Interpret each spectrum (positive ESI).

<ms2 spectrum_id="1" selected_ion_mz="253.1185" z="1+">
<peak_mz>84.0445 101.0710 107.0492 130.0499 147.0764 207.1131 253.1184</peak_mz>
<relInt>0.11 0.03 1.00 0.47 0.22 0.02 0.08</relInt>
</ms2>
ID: C12H17N2O4+; most likely C12H16N2O4 as [M+H]+. No structure assigned. Class: Carboxylic acids and derivatives. It comes off at 0.5 min.
Candidates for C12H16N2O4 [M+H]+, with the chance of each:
  NC(CCC(=O)NCc1ccc(O)cc1)C(=O)O, p=42%
  NC(CCC(=O)NCc1ccccc1O)C(=O)O, p=7%
  something else, p=51%

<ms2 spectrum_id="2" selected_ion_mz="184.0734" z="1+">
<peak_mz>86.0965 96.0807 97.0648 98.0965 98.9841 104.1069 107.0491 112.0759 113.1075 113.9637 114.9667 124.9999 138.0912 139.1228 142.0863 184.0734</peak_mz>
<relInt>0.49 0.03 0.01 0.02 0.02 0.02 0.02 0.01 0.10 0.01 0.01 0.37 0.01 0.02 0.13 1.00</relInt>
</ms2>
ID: The ion is C5H15NO4P+. It comes off at 0.5 min.

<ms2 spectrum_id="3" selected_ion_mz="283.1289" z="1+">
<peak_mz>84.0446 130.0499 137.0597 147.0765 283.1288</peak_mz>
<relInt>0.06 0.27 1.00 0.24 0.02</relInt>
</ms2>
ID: C13H19N2O5+; most likely C13H18N2O5 as [M+H]+. No structure assigned. Class: Carboxylic acids and derivatives. It comes off at 0.5 min.
Candidates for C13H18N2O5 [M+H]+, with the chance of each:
  COc1cc(CNC(CCC(N)=O)C(=O)O)ccc1O, p=13%
  COc1cc(CNC(=O)CCC(N)C(=O)O)ccc1O (in silico), p=6%
  something else, p=81%

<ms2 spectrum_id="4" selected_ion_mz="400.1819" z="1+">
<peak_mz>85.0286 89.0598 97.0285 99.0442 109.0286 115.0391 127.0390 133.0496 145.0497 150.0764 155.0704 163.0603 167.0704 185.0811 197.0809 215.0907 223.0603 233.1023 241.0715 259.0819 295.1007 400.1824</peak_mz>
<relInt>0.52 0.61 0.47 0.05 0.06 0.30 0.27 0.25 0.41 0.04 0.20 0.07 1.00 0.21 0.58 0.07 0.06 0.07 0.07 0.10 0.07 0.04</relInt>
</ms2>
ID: Peaks explained: 197.0809 C10H13O4+, 167.0704 C9H11O3+, 89.0598 C4H9O2+, 85.0286 C4H5O2+. C15H30NO11+; most likely C15H26O11 as [M+NH4]+. No structure assigned. It comes off at 0.5 min.

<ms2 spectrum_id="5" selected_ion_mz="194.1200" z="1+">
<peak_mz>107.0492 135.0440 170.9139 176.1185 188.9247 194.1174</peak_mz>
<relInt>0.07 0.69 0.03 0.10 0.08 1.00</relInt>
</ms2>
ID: Main product ions: 135.0440 C8H7O2+, 107.0492 C7H7O+. The ion is C11H16NO2+. It comes off at 0.5 min.

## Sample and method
Species: Cucumis melo and Bacillus subtilis
MS platform: Q Exactive
Preparation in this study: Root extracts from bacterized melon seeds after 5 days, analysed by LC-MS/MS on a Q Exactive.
Time: 5 days
Strain: FZB42
Setting: root position: extremo
Material: seed root
Project: Bacterized roots 3
